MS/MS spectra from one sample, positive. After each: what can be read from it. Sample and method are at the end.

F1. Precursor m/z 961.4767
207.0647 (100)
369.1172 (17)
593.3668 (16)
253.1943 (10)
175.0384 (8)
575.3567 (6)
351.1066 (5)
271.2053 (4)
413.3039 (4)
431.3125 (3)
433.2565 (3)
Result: No confident match or formula. Retention time: 10.6 min.

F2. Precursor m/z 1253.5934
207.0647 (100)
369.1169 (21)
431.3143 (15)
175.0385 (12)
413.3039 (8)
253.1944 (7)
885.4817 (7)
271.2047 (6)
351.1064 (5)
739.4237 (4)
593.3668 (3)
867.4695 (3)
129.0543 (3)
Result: Unknown. Retention time: 10.6 min.

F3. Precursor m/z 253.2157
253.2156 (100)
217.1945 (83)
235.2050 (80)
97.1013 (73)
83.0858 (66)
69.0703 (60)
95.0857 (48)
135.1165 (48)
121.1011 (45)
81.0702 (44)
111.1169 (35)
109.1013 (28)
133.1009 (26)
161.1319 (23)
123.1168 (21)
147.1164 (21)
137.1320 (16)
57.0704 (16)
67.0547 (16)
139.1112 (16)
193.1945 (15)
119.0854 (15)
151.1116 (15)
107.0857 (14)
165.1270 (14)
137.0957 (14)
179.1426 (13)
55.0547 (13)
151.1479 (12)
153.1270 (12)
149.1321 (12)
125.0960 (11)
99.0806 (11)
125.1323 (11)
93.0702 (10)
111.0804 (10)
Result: Ion formula C16H29O2+; adduct and structure open. Class: Fatty Acyls. Confidence 1.00. Retention time: 10.7 min.
Peak formulas, by exact mass: 253.2156 = precursor; 235.2050 = C16H27O+ (loss of H2O); 217.1945 = C16H25+ (loss of 2 H2O); 193.1945 = C14H25+ (loss of C2H4O2); 179.1426 = C12H19O+ (loss of C4H10O); 165.1270 = C11H17O+ (loss of C5H12O); 153.1270 = C10H17O+ (loss of C6H12O); 151.1479 = C11H19+ (loss of C5H10O2); 151.1116 = C10H15O+ (loss of C6H14O); 149.1321 = C11H17+ (loss of C5H12O2); 139.1112 = C9H15O+ (loss of C7H14O); 137.1320 = C10H17+ (loss of C6H12O2); 137.0957 = C9H13O+ (loss of C7H16O); 135.1165 = C10H15+ (loss of C6H14O2); 133.1009 = C10H13+ (loss of C6H16O2); 125.1323 = C9H17+ (loss of C7H12O2); 125.0960 = C8H13O+ (loss of C8H16O); 123.1168 = C9H15+ (loss of C7H14O2); 121.1011 = C9H13+ (loss of C7H16O2); 119.0854 = C9H11+ (loss of C7H18O2); 111.1169 = C8H15+ (loss of C8H14O2); 111.0804 = C7H11O+ (loss of C9H18O); 109.1013 = C8H13+ (loss of C8H16O2); 107.0857 = C8H11+ (loss of C8H18O2); 99.0806 = C6H11O+ (loss of C10H18O); 97.1013 = C7H13+ (loss of C9H16O2); 95.0857 = C7H11+ (loss of C9H18O2); 93.0702 = C7H9+ (loss of C9H20O2); 83.0858 = C6H11+ (loss of C10H18O2); 81.0702 = C6H9+ (loss of C10H20O2); 69.0703 = C5H9+ (loss of C11H20O2); 67.0547 = C5H7+ (loss of C11H22O2); 57.0704 = C4H9+ (loss of C12H20O2); 55.0547 = C4H7+ (loss of C12H22O2)

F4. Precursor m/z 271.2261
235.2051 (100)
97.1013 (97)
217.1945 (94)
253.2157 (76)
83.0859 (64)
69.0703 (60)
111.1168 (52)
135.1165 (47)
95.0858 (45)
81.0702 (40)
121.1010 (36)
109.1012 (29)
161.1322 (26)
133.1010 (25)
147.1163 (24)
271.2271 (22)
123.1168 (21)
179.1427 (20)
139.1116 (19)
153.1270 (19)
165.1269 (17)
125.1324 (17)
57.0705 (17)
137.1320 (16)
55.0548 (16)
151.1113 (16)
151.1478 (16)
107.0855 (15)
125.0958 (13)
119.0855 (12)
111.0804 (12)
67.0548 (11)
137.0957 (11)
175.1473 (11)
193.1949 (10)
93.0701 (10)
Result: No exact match. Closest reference: 16-hydroxypalmitic acid, O=C(O)CCCCCCCCCCCCCCCO ([M+H]+ 273.2424), shifted by -2.0157 (-H2). That gives C16H30O3 ([M+H]+). Suggests two fewer hydrogens (one more ring or double bond). The scaffold is a hypothesis. Retention time: 10.7 min.
Peak formulas, by exact mass: 271.2271 = precursor; 253.2157 = C16H29O2+ (loss of H2O); 235.2051 = C16H27O+ (loss of 2 H2O); 217.1945 = C16H25+ (loss of 3 H2O); 193.1949 = C14H25+ (loss of C2H6O3); 175.1473 = C13H19+ (loss of C3H12O3); 153.1270 = C10H17O+ (loss of C6H14O2); 147.1163 = C11H15+ (loss of C5H16O3); 139.1116 = C9H15O+ (loss of C7H16O2); 137.1320 = C10H17+ (loss of C6H14O3); 137.0957 = C9H13O+ (loss of C7H18O2); 135.1165 = C10H15+ (loss of C6H16O3); 133.1010 = C10H13+ (loss of C6H18O3); 125.1324 = C9H17+ (loss of C7H14O3); 125.0958 = C8H13O+ (loss of C8H18O2); 123.1168 = C9H15+ (loss of C7H16O3); 121.1010 = C9H13+ (loss of C7H18O3); 119.0855 = C9H11+ (loss of C7H20O3); 111.1168 = C8H15+ (loss of C8H16O3); 111.0804 = C7H11O+ (loss of C9H20O2); 109.1012 = C8H13+ (loss of C8H18O3); 107.0855 = C8H11+ (loss of C8H20O3); 97.1013 = C7H13+ (loss of C9H18O3); 95.0858 = C7H11+ (loss of C9H20O3); 93.0701 = C7H9+ (loss of C9H22O3); 83.0859 = C6H11+ (loss of C10H20O3); 81.0702 = C6H9+ (loss of C10H22O3); 69.0703 = C5H9+; 67.0548 = C5H7+; 57.0705 = C4H9+; 55.0548 = C4H7+

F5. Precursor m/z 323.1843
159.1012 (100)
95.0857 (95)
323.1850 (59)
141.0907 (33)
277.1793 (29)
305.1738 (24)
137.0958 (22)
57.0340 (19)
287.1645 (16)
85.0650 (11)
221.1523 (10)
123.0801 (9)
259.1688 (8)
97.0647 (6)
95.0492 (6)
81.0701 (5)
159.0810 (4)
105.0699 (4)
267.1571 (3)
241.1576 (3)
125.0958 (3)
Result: C18H27O5+ fits the precursor and fragments; [M+H]+ of C18H26O5. Structure not assigned. Retention time: 10.7 min.
Peak formulas, by exact mass: 323.1850 = precursor; 305.1738 = C18H25O4+ (loss of H2O); 287.1645 = C18H23O3+ (loss of 2 H2O); 277.1793 = C17H25O3+ (loss of CH2O2); 259.1688 = C17H23O2+ (loss of CH2O2 + H2O); 159.1012 = C8H15O3+ (loss of C10H12O2); 159.0810 = C11H11O+ (loss of C7H16O4); 141.0907 = C8H13O2+ (loss of C10H14O3); 137.0958 = C9H13O+ (loss of C9H14O4); 123.0801 = C8H11O+; 97.0647 = C6H9O+; 95.0857 = C7H11+; 95.0492 = C6H7O+; 85.0650 = C5H9O+; 81.0701 = C6H9+; 57.0340 = C3H5O+

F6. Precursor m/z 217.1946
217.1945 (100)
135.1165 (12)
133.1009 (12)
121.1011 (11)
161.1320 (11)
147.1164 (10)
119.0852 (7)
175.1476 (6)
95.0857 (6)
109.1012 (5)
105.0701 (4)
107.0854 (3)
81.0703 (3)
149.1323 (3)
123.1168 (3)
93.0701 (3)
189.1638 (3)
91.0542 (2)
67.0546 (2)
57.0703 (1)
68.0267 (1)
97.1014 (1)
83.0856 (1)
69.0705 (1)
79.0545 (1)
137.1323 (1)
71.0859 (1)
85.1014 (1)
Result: Ion formula C16H25+; adduct and structure open. Confidence 1.00. Retention time: 10.7 min.
Peak formulas, by exact mass: 217.1945 = precursor; 189.1638 = C14H21+ (loss of C2H4); 175.1476 = C13H19+ (loss of C3H6); 161.1320 = C12H17+ (loss of C4H8); 149.1323 = C11H17+ (loss of C5H8); 147.1164 = C11H15+ (loss of C5H10); 137.1323 = C10H17+ (loss of C6H8); 135.1165 = C10H15+ (loss of C6H10); 133.1009 = C10H13+ (loss of C6H12); 123.1168 = C9H15+ (loss of C7H10); 121.1011 = C9H13+ (loss of C7H12); 119.0852 = C9H11+ (loss of C7H14); 109.1012 = C8H13+ (loss of C8H12); 107.0854 = C8H11+ (loss of C8H14); 105.0701 = C8H9+ (loss of C8H16); 97.1014 = C7H13+ (loss of C9H12); 95.0857 = C7H11+ (loss of C9H14); 93.0701 = C7H9+ (loss of C9H16); 91.0542 = C7H7+ (loss of C9H18); 85.1014 = C6H13+ (loss of C10H12); 83.0856 = C6H11+ (loss of C10H14); 81.0703 = C6H9+ (loss of C10H16); 79.0545 = C6H7+ (loss of C10H18); 71.0859 = C5H11+ (loss of C11H14); 69.0705 = C5H9+ (loss of C11H16); 67.0546 = C5H7+ (loss of C11H18); 57.0703 = C4H9+ (loss of C12H16)

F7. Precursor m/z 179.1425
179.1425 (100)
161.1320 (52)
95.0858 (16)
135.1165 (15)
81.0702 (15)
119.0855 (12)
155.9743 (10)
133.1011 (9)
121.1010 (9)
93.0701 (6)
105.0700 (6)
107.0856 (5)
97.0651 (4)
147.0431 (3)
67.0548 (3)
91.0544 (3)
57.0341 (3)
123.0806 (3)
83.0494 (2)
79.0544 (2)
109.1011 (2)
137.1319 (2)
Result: Ion formula C12H19O+; adduct and structure open. Confidence 1.00. Retention time: 10.7 min.
Peak formulas, by exact mass: 179.1425 = precursor; 161.1320 = C12H17+ (loss of H2O); 135.1165 = C10H15+ (loss of C2H4O); 133.1011 = C10H13+ (loss of C2H6O); 123.0806 = C8H11O+ (loss of C4H8); 121.1010 = C9H13+ (loss of C3H6O); 119.0855 = C9H11+ (loss of C3H8O); 107.0856 = C8H11+ (loss of C4H8O); 105.0700 = C8H9+ (loss of C4H10O); 97.0651 = C6H9O+ (loss of C6H10); 95.0858 = C7H11+ (loss of C5H8O); 93.0701 = C7H9+ (loss of C5H10O); 91.0544 = C7H7+ (loss of C5H12O); 83.0494 = C5H7O+ (loss of C7H12); 81.0702 = C6H9+ (loss of C6H10O); 79.0544 = C6H7+ (loss of C6H12O); 67.0548 = C5H7+ (loss of C7H12O); 57.0341 = C3H5O+ (loss of C9H14)

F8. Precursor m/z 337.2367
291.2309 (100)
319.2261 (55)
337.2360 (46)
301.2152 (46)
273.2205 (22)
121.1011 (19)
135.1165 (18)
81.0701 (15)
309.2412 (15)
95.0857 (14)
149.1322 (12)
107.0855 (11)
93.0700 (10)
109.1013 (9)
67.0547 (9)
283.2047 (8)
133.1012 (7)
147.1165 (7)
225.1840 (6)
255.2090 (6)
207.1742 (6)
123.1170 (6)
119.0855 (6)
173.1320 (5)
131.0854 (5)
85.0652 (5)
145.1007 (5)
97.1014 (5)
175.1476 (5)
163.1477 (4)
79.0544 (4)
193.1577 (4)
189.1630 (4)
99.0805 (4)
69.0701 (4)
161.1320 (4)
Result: Ion formula C20H33O4+; adduct and structure open. Class: Prenol lipids. Confidence 1.00. Retention time: 11.0 min.
Peak formulas, by exact mass: 337.2360 = precursor; 319.2261 = C20H31O3+ (loss of H2O); 309.2412 = C19H33O3+ (loss of CO); 301.2152 = C20H29O2+ (loss of 2 H2O); 291.2309 = C19H31O2+ (loss of CH2O2); 283.2047 = C20H27O+ (loss of 3 H2O); 273.2205 = C19H29O+ (loss of CH2O2 + H2O); 225.1840 = C14H25O2+ (loss of C6H8O2); 207.1742 = C14H23O+ (loss of C6H10O3); 175.1476 = C13H19+ (loss of C7H14O4); 173.1320 = C13H17+ (loss of C7H16O4); 163.1477 = C12H19+ (loss of C8H14O4); 149.1322 = C11H17+ (loss of C9H16O4); 147.1165 = C11H15+ (loss of C9H18O4); 145.1007 = C11H13+ (loss of C9H20O4); 135.1165 = C10H15+; 133.1012 = C10H13+; 131.0854 = C10H11+; 123.1170 = C9H15+; 121.1011 = C9H13+; 119.0855 = C9H11+; 109.1013 = C8H13+; 107.0855 = C8H11+; 97.1014 = C7H13+; 95.0857 = C7H11+; 93.0700 = C7H9+; 85.0652 = C5H9O+; 81.0701 = C6H9+; 67.0547 = C5H7+

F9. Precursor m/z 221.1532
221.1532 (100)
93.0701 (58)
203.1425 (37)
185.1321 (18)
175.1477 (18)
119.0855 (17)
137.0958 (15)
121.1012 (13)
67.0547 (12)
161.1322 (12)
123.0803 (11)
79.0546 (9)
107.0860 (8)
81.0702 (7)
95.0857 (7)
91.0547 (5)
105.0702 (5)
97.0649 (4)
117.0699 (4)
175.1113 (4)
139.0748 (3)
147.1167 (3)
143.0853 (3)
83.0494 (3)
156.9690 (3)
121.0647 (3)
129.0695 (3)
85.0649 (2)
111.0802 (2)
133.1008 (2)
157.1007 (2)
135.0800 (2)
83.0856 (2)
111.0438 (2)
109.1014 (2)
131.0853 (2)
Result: Ion formula C14H21O2+; adduct and structure open. Confidence 0.99. Retention time: 11.1 min.
Peak formulas, by exact mass: 221.1532 = precursor; 203.1425 = C14H19O+ (loss of H2O); 185.1321 = C14H17+ (loss of 2 H2O); 175.1477 = C13H19+ (loss of CH2O2); 175.1113 = C12H15O+ (loss of C2H6O); 161.1322 = C12H17+ (loss of C2H4O2); 157.1007 = C12H13+ (loss of C2H8O2); 147.1167 = C11H15+ (loss of C3H6O2); 143.0853 = C11H11+ (loss of C3H10O2); 139.0748 = C8H11O2+ (loss of C6H10); 137.0958 = C9H13O+ (loss of C5H8O); 133.1008 = C10H13+ (loss of C4H8O2); 123.0803 = C8H11O+ (loss of C6H10O); 121.1012 = C9H13+ (loss of C5H8O2); 121.0647 = C8H9O+ (loss of C6H12O); 119.0855 = C9H11+ (loss of C5H10O2); 117.0699 = C9H9+ (loss of C5H12O2); 111.0802 = C7H11O+ (loss of C7H10O); 107.0860 = C8H11+ (loss of C6H10O2); 105.0702 = C8H9+ (loss of C6H12O2); 97.0649 = C6H9O+ (loss of C8H12O); 95.0857 = C7H11+ (loss of C7H10O2); 93.0701 = C7H9+ (loss of C7H12O2); 91.0547 = C7H7+ (loss of C7H14O2); 85.0649 = C5H9O+ (loss of C9H12O); 83.0494 = C5H7O+ (loss of C9H14O); 81.0702 = C6H9+ (loss of C8H12O2); 79.0546 = C6H7+ (loss of C8H14O2); 67.0547 = C5H7+ (loss of C9H14O2)

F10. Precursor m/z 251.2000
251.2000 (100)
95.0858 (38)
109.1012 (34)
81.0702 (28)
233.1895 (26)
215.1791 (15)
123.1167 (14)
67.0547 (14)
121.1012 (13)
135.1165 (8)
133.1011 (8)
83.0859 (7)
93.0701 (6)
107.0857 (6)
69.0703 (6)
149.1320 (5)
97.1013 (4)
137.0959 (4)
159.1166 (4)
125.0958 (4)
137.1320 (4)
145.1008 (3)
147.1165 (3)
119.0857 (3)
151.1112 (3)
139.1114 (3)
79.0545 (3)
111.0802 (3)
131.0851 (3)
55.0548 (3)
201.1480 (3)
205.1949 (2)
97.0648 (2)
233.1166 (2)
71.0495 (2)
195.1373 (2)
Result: Ion formula C16H27O2+; adduct and structure open. Class: Fatty Acyls. Confidence 1.00. Retention time: 11.1 min.
Peak formulas, by exact mass: 251.2000 = precursor; 233.1895 = C16H25O+ (loss of H2O); 215.1791 = C16H23+ (loss of 2 H2O); 205.1949 = C15H25+ (loss of CH2O2); 195.1373 = C12H19O2+ (loss of C4H8); 151.1112 = C10H15O+ (loss of C6H12O); 149.1320 = C11H17+ (loss of C5H10O2); 147.1165 = C11H15+ (loss of C5H12O2); 139.1114 = C9H15O+ (loss of C7H12O); 137.1320 = C10H17+ (loss of C6H10O2); 137.0959 = C9H13O+ (loss of C7H14O); 135.1165 = C10H15+ (loss of C6H12O2); 133.1011 = C10H13+ (loss of C6H14O2); 131.0851 = C10H11+ (loss of C6H16O2); 125.0958 = C8H13O+ (loss of C8H14O); 123.1167 = C9H15+ (loss of C7H12O2); 121.1012 = C9H13+ (loss of C7H14O2); 119.0857 = C9H11+ (loss of C7H16O2); 111.0802 = C7H11O+ (loss of C9H16O); 109.1012 = C8H13+ (loss of C8H14O2); 107.0857 = C8H11+ (loss of C8H16O2); 97.1013 = C7H13+ (loss of C9H14O2); 97.0648 = C6H9O+ (loss of C10H18O); 95.0858 = C7H11+ (loss of C9H16O2); 93.0701 = C7H9+ (loss of C9H18O2); 83.0859 = C6H11+ (loss of C10H16O2); 81.0702 = C6H9+ (loss of C10H18O2); 79.0545 = C6H7+ (loss of C10H20O2); 71.0495 = C4H7O+ (loss of C12H20O); 69.0703 = C5H9+ (loss of C11H18O2); 67.0547 = C5H7+ (loss of C11H20O2); 55.0548 = C4H7+ (loss of C12H20O2)

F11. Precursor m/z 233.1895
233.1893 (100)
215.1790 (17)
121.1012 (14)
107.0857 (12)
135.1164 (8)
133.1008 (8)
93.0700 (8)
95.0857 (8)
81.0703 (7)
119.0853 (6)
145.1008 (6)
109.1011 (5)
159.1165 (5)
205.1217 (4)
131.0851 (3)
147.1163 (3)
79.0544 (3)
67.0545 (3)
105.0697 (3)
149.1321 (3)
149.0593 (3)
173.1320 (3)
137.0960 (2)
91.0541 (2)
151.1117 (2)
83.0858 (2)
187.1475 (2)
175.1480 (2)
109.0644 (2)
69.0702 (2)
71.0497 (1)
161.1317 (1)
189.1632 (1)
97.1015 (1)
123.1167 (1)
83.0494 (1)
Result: Ion formula C16H25O+; adduct and structure open. Confidence 1.00. Retention time: 11.1 min.
Peak formulas, by exact mass: 233.1893 = precursor; 215.1790 = C16H23+ (loss of H2O); 189.1632 = C14H21+ (loss of C2H4O); 187.1475 = C14H19+ (loss of C2H6O); 175.1480 = C13H19+ (loss of C3H6O); 173.1320 = C13H17+ (loss of C3H8O); 161.1317 = C12H17+ (loss of C4H8O); 159.1165 = C12H15+ (loss of C4H10O); 151.1117 = C10H15O+ (loss of C6H10); 149.1321 = C11H17+ (loss of C5H8O); 147.1163 = C11H15+ (loss of C5H10O); 145.1008 = C11H13+ (loss of C5H12O); 137.0960 = C9H13O+ (loss of C7H12); 135.1164 = C10H15+ (loss of C6H10O); 133.1008 = C10H13+ (loss of C6H12O); 131.0851 = C10H11+ (loss of C6H14O); 123.1167 = C9H15+ (loss of C7H10O); 121.1012 = C9H13+ (loss of C7H12O); 119.0853 = C9H11+ (loss of C7H14O); 109.1011 = C8H13+ (loss of C8H12O); 109.0644 = C7H9O+ (loss of C9H16); 107.0857 = C8H11+ (loss of C8H14O); 105.0697 = C8H9+ (loss of C8H16O); 97.1015 = C7H13+ (loss of C9H12O); 95.0857 = C7H11+ (loss of C9H14O); 93.0700 = C7H9+ (loss of C9H16O); 91.0541 = C7H7+ (loss of C9H18O); 83.0858 = C6H11+ (loss of C10H14O); 83.0494 = C5H7O+ (loss of C11H18); 81.0703 = C6H9+ (loss of C10H16O); 79.0544 = C6H7+ (loss of C10H18O); 71.0497 = C4H7O+ (loss of C12H18); 69.0702 = C5H9+ (loss of C11H16O); 67.0545 = C5H7+ (loss of C11H18O)

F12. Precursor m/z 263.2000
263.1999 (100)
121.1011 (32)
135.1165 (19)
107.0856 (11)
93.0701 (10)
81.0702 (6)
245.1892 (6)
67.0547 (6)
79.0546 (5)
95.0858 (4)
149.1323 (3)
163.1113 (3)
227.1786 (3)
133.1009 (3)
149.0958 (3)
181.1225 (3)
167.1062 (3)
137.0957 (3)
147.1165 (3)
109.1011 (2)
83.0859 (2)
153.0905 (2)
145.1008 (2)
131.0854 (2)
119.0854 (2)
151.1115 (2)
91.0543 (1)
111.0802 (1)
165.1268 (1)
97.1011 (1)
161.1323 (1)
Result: Ion formula C17H27O2+; adduct and structure open. Confidence 1.00. Retention time: 11.2 min.
Peak formulas, by exact mass: 263.1999 = precursor; 245.1892 = C17H25O+ (loss of H2O); 227.1786 = C17H23+ (loss of 2 H2O); 181.1225 = C11H17O2+ (loss of C6H10); 167.1062 = C10H15O2+ (loss of C7H12); 163.1113 = C11H15O+ (loss of C6H12O); 153.0905 = C9H13O2+ (loss of C8H14); 151.1115 = C10H15O+ (loss of C7H12O); 149.1323 = C11H17+ (loss of C6H10O2); 149.0958 = C10H13O+ (loss of C7H14O); 147.1165 = C11H15+ (loss of C6H12O2); 145.1008 = C11H13+ (loss of C6H14O2); 137.0957 = C9H13O+ (loss of C8H14O); 135.1165 = C10H15+ (loss of C7H12O2); 133.1009 = C10H13+ (loss of C7H14O2); 131.0854 = C10H11+ (loss of C7H16O2); 121.1011 = C9H13+ (loss of C8H14O2); 119.0854 = C9H11+ (loss of C8H16O2); 109.1011 = C8H13+ (loss of C9H14O2); 107.0856 = C8H11+ (loss of C9H16O2); 95.0858 = C7H11+ (loss of C10H16O2); 93.0701 = C7H9+ (loss of C10H18O2); 91.0543 = C7H7+ (loss of C10H20O2); 83.0859 = C6H11+ (loss of C11H16O2); 81.0702 = C6H9+ (loss of C11H18O2); 79.0546 = C6H7+ (loss of C11H20O2); 67.0547 = C5H7+ (loss of C12H20O2)

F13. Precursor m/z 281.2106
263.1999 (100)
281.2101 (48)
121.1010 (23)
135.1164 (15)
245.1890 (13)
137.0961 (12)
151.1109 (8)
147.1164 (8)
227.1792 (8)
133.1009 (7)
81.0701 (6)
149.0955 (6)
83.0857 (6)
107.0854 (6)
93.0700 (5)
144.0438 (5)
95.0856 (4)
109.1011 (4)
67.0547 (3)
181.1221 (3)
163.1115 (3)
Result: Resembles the [M+H]+ spectrum of FA 18:2;O (m/z 297.2424); the precursor differs by -CH4. Likely C17H28O3, observed as [M+H]+. The link is tentative. Retention time: 11.2 min.
Peak formulas, by exact mass: 281.2101 = precursor; 263.1999 = C17H27O2+ (loss of H2O); 245.1890 = C17H25O+ (loss of 2 H2O); 227.1792 = C17H23+ (loss of 3 H2O); 163.1115 = C11H15O+ (loss of C6H14O2); 151.1109 = C10H15O+ (loss of C7H14O2); 149.0955 = C10H13O+ (loss of C7H16O2); 147.1164 = C11H15+ (loss of C6H14O3); 137.0961 = C9H13O+ (loss of C8H16O2); 135.1164 = C10H15+ (loss of C7H14O3); 133.1009 = C10H13+ (loss of C7H16O3); 121.1010 = C9H13+ (loss of C8H16O3); 109.1011 = C8H13+ (loss of C9H16O3); 107.0854 = C8H11+ (loss of C9H18O3); 95.0856 = C7H11+ (loss of C10H18O3); 93.0700 = C7H9+ (loss of C10H20O3); 83.0857 = C6H11+ (loss of C11H18O3); 81.0701 = C6H9+; 67.0547 = C5H7+

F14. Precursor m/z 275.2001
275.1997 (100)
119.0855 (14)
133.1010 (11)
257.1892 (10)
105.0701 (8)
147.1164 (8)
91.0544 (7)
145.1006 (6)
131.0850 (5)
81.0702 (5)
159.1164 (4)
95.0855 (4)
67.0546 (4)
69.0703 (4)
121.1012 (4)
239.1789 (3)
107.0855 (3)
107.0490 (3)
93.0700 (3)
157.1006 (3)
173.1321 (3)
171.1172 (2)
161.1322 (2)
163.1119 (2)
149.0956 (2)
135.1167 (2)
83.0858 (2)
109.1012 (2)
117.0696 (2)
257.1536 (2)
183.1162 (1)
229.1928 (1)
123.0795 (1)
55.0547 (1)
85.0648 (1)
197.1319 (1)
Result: Ion formula C18H27O2+; adduct and structure open. Class: Fatty Acyls. Confidence 1.00. Retention time: 11.2 min.
Peak formulas, by exact mass: 275.1997 = precursor; 257.1892 = C18H25O+ (loss of H2O); 239.1789 = C18H23+ (loss of 2 H2O); 197.1319 = C15H17+ (loss of C3H10O2); 173.1321 = C13H17+ (loss of C5H10O2); 171.1172 = C13H15+ (loss of C5H12O2); 163.1119 = C11H15O+ (loss of C7H12O); 161.1322 = C12H17+ (loss of C6H10O2); 159.1164 = C12H15+ (loss of C6H12O2); 157.1006 = C12H13+ (loss of C6H14O2); 149.0956 = C10H13O+ (loss of C8H14O); 147.1164 = C11H15+ (loss of C7H12O2); 145.1006 = C11H13+ (loss of C7H14O2); 135.1167 = C10H15+ (loss of C8H12O2); 133.1010 = C10H13+ (loss of C8H14O2); 131.0850 = C10H11+ (loss of C8H16O2); 123.0795 = C8H11O+ (loss of C10H16O); 121.1012 = C9H13+ (loss of C9H14O2); 119.0855 = C9H11+ (loss of C9H16O2); 117.0696 = C9H9+ (loss of C9H18O2); 109.1012 = C8H13+ (loss of C10H14O2); 107.0855 = C8H11+ (loss of C10H16O2); 107.0490 = C7H7O+ (loss of C11H20O); 105.0701 = C8H9+ (loss of C10H18O2); 95.0855 = C7H11+ (loss of C11H16O2); 93.0700 = C7H9+ (loss of C11H18O2); 91.0544 = C7H7+ (loss of C11H20O2); 85.0648 = C5H9O+ (loss of C13H18O); 83.0858 = C6H11+ (loss of C12H16O2); 81.0702 = C6H9+ (loss of C12H18O2); 69.0703 = C5H9+; 67.0546 = C5H7+; 55.0547 = C4H7+

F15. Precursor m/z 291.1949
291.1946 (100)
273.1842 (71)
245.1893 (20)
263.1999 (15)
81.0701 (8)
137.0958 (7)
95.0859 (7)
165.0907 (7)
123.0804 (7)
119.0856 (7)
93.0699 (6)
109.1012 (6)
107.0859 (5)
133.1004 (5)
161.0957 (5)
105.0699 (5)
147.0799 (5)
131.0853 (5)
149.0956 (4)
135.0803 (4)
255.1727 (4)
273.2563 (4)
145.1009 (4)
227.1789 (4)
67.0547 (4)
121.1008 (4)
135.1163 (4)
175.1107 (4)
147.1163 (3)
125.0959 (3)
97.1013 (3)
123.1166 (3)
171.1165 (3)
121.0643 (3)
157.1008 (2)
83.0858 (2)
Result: Ion formula C18H27O3+; adduct and structure open. Confidence 1.00. Retention time: 11.2 min.
Peak formulas, by exact mass: 291.1946 = precursor; 273.1842 = C18H25O2+ (loss of H2O); 263.1999 = C17H27O2+ (loss of CO); 245.1893 = C17H25O+ (loss of CH2O2); 227.1789 = C17H23+ (loss of CH2O2 + H2O); 175.1107 = C12H15O+ (loss of C6H12O2); 165.0907 = C10H13O2+ (loss of C8H14O); 161.0957 = C11H13O+ (loss of C7H14O2); 149.0956 = C10H13O+ (loss of C8H14O2); 147.1163 = C11H15+ (loss of C7H12O3); 147.0799 = C10H11O+ (loss of C8H16O2); 145.1009 = C11H13+ (loss of C7H14O3); 137.0958 = C9H13O+ (loss of C9H14O2); 135.1163 = C10H15+ (loss of C8H12O3); 135.0803 = C9H11O+ (loss of C9H16O2); 133.1004 = C10H13+ (loss of C8H14O3); 131.0853 = C10H11+ (loss of C8H16O3); 125.0959 = C8H13O+ (loss of C10H14O2); 123.0804 = C8H11O+ (loss of C10H16O2); 121.1008 = C9H13+ (loss of C9H14O3); 119.0856 = C9H11+ (loss of C9H16O3); 109.1012 = C8H13+ (loss of C10H14O3); 107.0859 = C8H11+ (loss of C10H16O3); 105.0699 = C8H9+ (loss of C10H18O3); 97.1013 = C7H13+ (loss of C11H14O3); 95.0859 = C7H11+ (loss of C11H16O3); 93.0699 = C7H9+ (loss of C11H18O3); 81.0701 = C6H9+; 67.0547 = C5H7+

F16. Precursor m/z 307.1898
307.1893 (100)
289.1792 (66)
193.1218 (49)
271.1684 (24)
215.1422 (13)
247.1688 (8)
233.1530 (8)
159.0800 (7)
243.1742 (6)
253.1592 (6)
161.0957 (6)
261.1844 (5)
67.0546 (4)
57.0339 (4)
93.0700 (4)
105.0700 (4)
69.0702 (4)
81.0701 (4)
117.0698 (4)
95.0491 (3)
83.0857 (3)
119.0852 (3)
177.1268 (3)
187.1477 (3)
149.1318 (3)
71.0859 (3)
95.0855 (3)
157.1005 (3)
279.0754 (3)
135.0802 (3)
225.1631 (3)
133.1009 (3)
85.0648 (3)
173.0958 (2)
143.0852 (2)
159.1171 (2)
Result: Ion formula C18H27O4+; adduct and structure open. Confidence 0.99. Retention time: 11.3 min.
Peak formulas, by exact mass: 307.1893 = precursor; 289.1792 = C18H25O3+ (loss of H2O); 271.1684 = C18H23O2+ (loss of 2 H2O); 261.1844 = C17H25O2+ (loss of CH2O2); 253.1592 = C18H21O+ (loss of 3 H2O); 247.1688 = C16H23O2+ (loss of C2H4O2); 243.1742 = C17H23O+ (loss of CH2O2 + H2O); 233.1530 = C15H21O2+ (loss of C3H6O2); 225.1631 = C17H21+ (loss of CH6O4); 215.1422 = C15H19O+ (loss of C3H8O3); 193.1218 = C12H17O2+ (loss of C6H10O2); 187.1477 = C14H19+ (loss of C4H8O4); 177.1268 = C12H17O+ (loss of C6H10O3); 161.0957 = C11H13O+ (loss of C7H14O3); 159.0800 = C11H11O+ (loss of C7H16O3); 157.1005 = C12H13+ (loss of C6H14O4); 149.1318 = C11H17+ (loss of C7H10O4); 135.0802 = C9H11O+ (loss of C9H16O3); 119.0852 = C9H11+ (loss of C9H16O4); 117.0698 = C9H9+ (loss of C9H18O4); 105.0700 = C8H9+; 95.0855 = C7H11+; 95.0491 = C6H7O+; 93.0700 = C7H9+; 83.0857 = C6H11+; 81.0701 = C6H9+; 71.0859 = C5H11+; 69.0702 = C5H9+; 67.0546 = C5H7+; 57.0339 = C3H5O+

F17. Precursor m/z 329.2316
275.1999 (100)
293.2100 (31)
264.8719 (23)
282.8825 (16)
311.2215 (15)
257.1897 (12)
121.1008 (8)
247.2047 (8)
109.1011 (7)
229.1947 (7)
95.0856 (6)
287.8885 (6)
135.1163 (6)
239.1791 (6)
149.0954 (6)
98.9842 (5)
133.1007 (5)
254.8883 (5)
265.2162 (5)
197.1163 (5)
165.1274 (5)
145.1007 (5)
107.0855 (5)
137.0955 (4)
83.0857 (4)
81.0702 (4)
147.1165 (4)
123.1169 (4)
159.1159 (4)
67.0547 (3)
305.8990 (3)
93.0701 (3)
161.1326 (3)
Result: Ion formula C18H33O5+; adduct and structure open. Confidence 1.00. Retention time: 11.5 min.
Peak formulas, by exact mass: 311.2215 = C18H31O4+ (loss of H2O); 293.2100 = C18H29O3+ (loss of 2 H2O); 275.1999 = C18H27O2+ (loss of 3 H2O); 265.2162 = C17H29O2+ (loss of CH2O2 + H2O); 257.1897 = C18H25O+ (loss of H8O4); 247.2047 = C17H27O+ (loss of CH6O4); 239.1791 = C18H23+ (loss of H10O5); 229.1947 = C17H25+ (loss of CH8O5); 197.1163 = C11H17O3+ (loss of C7H16O2); 165.1274 = C11H17O+ (loss of C7H16O4); 149.0954 = C10H13O+ (loss of C8H20O4); 145.1007 = C11H13+ (loss of C7H20O5); 137.0955 = C9H13O+ (loss of C9H20O4); 135.1163 = C10H15+ (loss of C8H18O5); 133.1007 = C10H13+ (loss of C8H20O5); 121.1008 = C9H13+; 109.1011 = C8H13+; 107.0855 = C8H11+; 95.0856 = C7H11+; 83.0857 = C6H11+; 81.0702 = C6H9+

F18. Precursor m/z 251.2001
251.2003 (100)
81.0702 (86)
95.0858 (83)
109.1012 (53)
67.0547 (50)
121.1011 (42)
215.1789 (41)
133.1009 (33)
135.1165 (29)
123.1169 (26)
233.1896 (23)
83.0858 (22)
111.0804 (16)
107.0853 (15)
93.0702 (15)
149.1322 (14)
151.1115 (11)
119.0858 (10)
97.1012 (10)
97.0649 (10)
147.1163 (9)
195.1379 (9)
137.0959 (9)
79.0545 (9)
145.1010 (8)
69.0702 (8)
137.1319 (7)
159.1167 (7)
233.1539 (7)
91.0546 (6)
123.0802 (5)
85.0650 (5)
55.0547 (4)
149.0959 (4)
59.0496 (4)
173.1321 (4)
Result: Ion formula C16H27O2+; adduct and structure open. Class: Fatty Acyls. Confidence 1.00. Retention time: 11.6 min.
Peak formulas, by exact mass: 251.2003 = precursor; 233.1896 = C16H25O+ (loss of H2O); 215.1789 = C16H23+ (loss of 2 H2O); 195.1379 = C12H19O2+ (loss of C4H8); 173.1321 = C13H17+ (loss of C3H10O2); 151.1115 = C10H15O+ (loss of C6H12O); 149.1322 = C11H17+ (loss of C5H10O2); 149.0959 = C10H13O+ (loss of C6H14O); 147.1163 = C11H15+ (loss of C5H12O2); 137.1319 = C10H17+ (loss of C6H10O2); 137.0959 = C9H13O+ (loss of C7H14O); 135.1165 = C10H15+ (loss of C6H12O2); 133.1009 = C10H13+ (loss of C6H14O2); 123.1169 = C9H15+ (loss of C7H12O2); 123.0802 = C8H11O+ (loss of C8H16O); 121.1011 = C9H13+ (loss of C7H14O2); 119.0858 = C9H11+ (loss of C7H16O2); 111.0804 = C7H11O+ (loss of C9H16O); 109.1012 = C8H13+ (loss of C8H14O2); 107.0853 = C8H11+ (loss of C8H16O2); 97.1012 = C7H13+ (loss of C9H14O2); 97.0649 = C6H9O+ (loss of C10H18O); 95.0858 = C7H11+ (loss of C9H16O2); 93.0702 = C7H9+ (loss of C9H18O2); 91.0546 = C7H7+ (loss of C9H20O2); 85.0650 = C5H9O+ (loss of C11H18O); 83.0858 = C6H11+ (loss of C10H16O2); 81.0702 = C6H9+ (loss of C10H18O2); 79.0545 = C6H7+ (loss of C10H20O2); 69.0702 = C5H9+ (loss of C11H18O2); 67.0547 = C5H7+ (loss of C11H20O2); 59.0496 = C3H7O+ (loss of C13H20O); 55.0547 = C4H7+ (loss of C12H20O2)

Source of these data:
Organism: Solanum argenteum
MS platform: Q Exactive Plus
Preparation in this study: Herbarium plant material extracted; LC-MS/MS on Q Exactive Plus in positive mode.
Material: herbarium plant specimen
Method: positive mode, Q Exactive Plus
Study: RFA Herbarium Solanum samples 2018
Accession: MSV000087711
